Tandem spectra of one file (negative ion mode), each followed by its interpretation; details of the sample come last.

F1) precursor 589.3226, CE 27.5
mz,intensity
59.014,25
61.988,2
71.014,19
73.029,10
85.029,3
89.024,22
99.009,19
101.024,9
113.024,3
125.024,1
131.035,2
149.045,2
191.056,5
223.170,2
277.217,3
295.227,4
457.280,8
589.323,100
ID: Ion C29H49O12-, likely [M-H]- of C29H50O12; structure open.
Peaks:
- 589.323 precursor
- 277.217 C18H29O2-
- 223.170 C14H23O2-
- 191.056 C7H11O6-
- 149.045 C5H9O5-
- 131.035 C5H7O4-
- 125.024 C6H5O3-
- 113.024 C5H5O3-
- 101.024 C4H5O3-
- 99.009 C4H3O3-
- 89.024 C3H5O3-
- 85.029 C4H5O2-
- 73.029 C3H5O2-
- 71.014 C3H3O2-
- 59.014 C2H3O2-

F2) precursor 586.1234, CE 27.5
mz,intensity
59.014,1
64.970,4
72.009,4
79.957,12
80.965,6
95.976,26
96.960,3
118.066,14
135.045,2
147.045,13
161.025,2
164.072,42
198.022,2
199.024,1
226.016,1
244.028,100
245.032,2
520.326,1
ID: Not annotated.

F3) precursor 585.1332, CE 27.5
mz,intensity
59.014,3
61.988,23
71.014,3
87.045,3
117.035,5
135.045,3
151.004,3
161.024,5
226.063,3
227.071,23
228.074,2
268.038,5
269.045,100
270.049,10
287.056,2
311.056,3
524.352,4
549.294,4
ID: Not annotated.

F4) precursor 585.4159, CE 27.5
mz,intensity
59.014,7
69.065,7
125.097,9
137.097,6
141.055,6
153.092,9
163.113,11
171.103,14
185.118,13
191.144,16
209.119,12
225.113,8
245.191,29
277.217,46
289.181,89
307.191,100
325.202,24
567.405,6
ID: Composition C36H57O6-; not identified further.
Peaks:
- 567.405 C36H55O5- (H2O lost)
- 307.191 C18H27O4-
- 289.181 C18H25O3-
- 277.217 C18H29O2-
- 245.191 C17H25O-
- 225.113 C12H17O4-
- 209.119 C12H17O3-
- 191.144 C13H19O-
- 185.118 C10H17O3-
- 171.103 C9H15O3-
- 163.113 C11H15O-
- 153.092 C9H13O2-
- 141.055 C7H9O3-
- 137.097 C9H13O-
- 125.097 C8H13O-
- 59.014 C2H3O2-

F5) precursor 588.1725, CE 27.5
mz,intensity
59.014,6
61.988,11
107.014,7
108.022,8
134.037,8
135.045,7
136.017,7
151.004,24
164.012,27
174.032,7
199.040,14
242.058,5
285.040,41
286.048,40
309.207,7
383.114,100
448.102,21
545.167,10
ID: Ion formula probably C28H30NO13-.
Peaks:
- 545.167 C27H29O12- (HNCO lost)
- 448.102 C21H20O11-•
- 383.114 C21H19O7-
- 286.048 C15H10O6-•
- 285.040 C15H9O6-
- 199.040 C12H7O3-
- 135.045 C8H7O2-
- 59.014 C2H3O2-

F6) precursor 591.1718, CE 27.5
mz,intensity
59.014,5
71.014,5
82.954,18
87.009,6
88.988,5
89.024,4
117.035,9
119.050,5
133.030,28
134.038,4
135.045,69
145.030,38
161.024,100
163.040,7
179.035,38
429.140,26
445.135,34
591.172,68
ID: Composition C28H31O14-; not identified further. Class: Cinnamic acids and derivatives.
Peaks:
- 591.172 precursor
- 445.135 C19H25O12- (C9H6O2 lost)
- 429.140 C19H25O11- (C9H6O3 lost)
- 179.035 C9H7O4-
- 163.040 C9H7O3-
- 161.024 C9H5O3-
- 145.030 C9H5O2-
- 135.045 C8H7O2-
- 133.030 C8H5O2-
- 119.050 C8H7O-
- 117.035 C8H5O-
- 88.988 C2HO4-
- 87.009 C3H3O3-
- 71.014 C3H3O2-
- 59.014 C2H3O2-

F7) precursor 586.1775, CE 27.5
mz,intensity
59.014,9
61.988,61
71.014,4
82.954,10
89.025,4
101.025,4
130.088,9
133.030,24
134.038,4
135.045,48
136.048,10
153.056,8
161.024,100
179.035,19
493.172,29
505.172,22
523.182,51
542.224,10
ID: Ion formula probably C25H32NO15-.
Peaks:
- 493.172 C24H29O11- (CH3NO4 lost)
- 179.035 C9H7O4-
- 161.024 C9H5O3-
- 153.056 C8H9O3-
- 135.045 C8H7O2-
- 133.030 C8H5O2-
- 130.088 C6H12NO2-
- 89.025 C3H5O3-
- 71.014 C3H3O2-
- 59.014 C2H3O2-

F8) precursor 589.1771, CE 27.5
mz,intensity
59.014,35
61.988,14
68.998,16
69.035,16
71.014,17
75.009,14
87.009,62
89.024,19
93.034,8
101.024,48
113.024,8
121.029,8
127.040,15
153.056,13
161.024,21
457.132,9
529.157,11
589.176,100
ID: Composition C25H33O16-; not identified further.
Peaks:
- 589.176 precursor
- 529.157 C23H29O14- (C2H4O2 lost)
- 161.024 C9H5O3-
- 153.056 C8H9O3-
- 127.040 C6H7O3-
- 121.029 C7H5O2-
- 113.024 C5H5O3-
- 101.024 C4H5O3-
- 93.034 C6H5O-
- 89.024 C3H5O3-
- 87.009 C3H3O3-
- 75.009 C2H3O3-
- 71.014 C3H3O2-
- 69.035 C4H5O-
- 68.998 C3HO2-
- 59.014 C2H3O2-

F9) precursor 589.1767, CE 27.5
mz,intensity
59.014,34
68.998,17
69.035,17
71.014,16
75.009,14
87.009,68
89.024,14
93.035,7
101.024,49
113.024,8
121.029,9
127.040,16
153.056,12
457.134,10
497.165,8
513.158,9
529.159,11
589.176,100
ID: Composition C25H33O16-; not identified further.
Peaks:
- 589.176 precursor
- 529.159 C23H29O14- (C2H4O2 lost)
- 153.056 C8H9O3-
- 127.040 C6H7O3-
- 121.029 C7H5O2-
- 113.024 C5H5O3-
- 101.024 C4H5O3-
- 93.035 C6H5O-
- 89.024 C3H5O3-
- 87.009 C3H3O3-
- 75.009 C2H3O3-
- 71.014 C3H3O2-
- 69.035 C4H5O-
- 68.998 C3HO2-
- 59.014 C2H3O2-

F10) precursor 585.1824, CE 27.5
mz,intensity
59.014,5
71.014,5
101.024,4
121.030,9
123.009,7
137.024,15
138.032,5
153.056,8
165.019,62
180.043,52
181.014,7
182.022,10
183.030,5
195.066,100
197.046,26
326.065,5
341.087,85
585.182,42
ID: Ion C26H33O15-, likely [M-H]- of C26H34O15; structure open.
Peaks:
- 585.182 precursor
- 341.087 C15H17O9-
- 197.046 C9H9O5-
- 195.066 C10H11O4-
- 183.030 C8H7O5-
- 182.022 C8H6O5-•
- 181.014 C8H5O5-
- 180.043 C9H8O4-•
- 165.019 C8H5O4-
- 153.056 C8H9O3-
- 137.024 C7H5O3-
- 121.030 C7H5O2-
- 71.014 C3H3O2-
- 59.014 C2H3O2-
Candidates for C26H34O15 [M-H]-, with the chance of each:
- COc1cc(C(=O)OCC2OC(OC(CO)C(O)c3cc(OC)c(O)c(OC)c3)C(O)C(O)C2O)cc(OC)c1O, p=15%
- COc1cc(C(=O)OCC2OC(Oc3c(OC)cc(C(O)C(O)CO)cc3OC)C(O)C(O)C2O)cc(OC)c1O (in silico), p=6%
- none of these, p=79%

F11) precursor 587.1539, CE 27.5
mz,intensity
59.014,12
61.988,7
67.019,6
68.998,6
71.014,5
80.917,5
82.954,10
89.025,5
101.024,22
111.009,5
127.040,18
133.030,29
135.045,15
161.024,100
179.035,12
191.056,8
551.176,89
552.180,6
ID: Ion C26H32ClO13-, likely [M+Cl]- of C26H32O13; structure open.
Peaks:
- 191.056 C7H11O6-
- 179.035 C9H7O4-
- 161.024 C9H5O3-
- 135.045 C8H7O2-
- 133.030 C8H5O2-
- 127.040 C6H7O3-
- 111.009 C5H3O3-
- 101.024 C4H5O3-
- 89.025 C3H5O3-
- 82.954 ClO3-
- 71.014 C3H3O2-
- 68.998 C3HO2-
- 67.019 C4H3O-
- 59.014 C2H3O2-

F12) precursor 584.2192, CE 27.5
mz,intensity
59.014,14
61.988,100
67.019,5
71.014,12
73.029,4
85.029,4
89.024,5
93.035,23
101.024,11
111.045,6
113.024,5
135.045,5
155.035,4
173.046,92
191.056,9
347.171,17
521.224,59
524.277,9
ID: Formula only (level 4): ion C23H38NO16-; adduct uncertain.
Peaks:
- 347.171 C16H27O8-
- 191.056 C7H11O6-
- 173.046 C7H9O5-
- 155.035 C7H7O4-
- 135.045 C8H7O2-
- 113.024 C5H5O3-
- 111.045 C6H7O2-
- 101.024 C4H5O3-
- 93.035 C6H5O-
- 89.024 C3H5O3-
- 85.029 C4H5O2-
- 73.029 C3H5O2-
- 71.014 C3H3O2-
- 67.019 C4H3O-
- 59.014 C2H3O2-
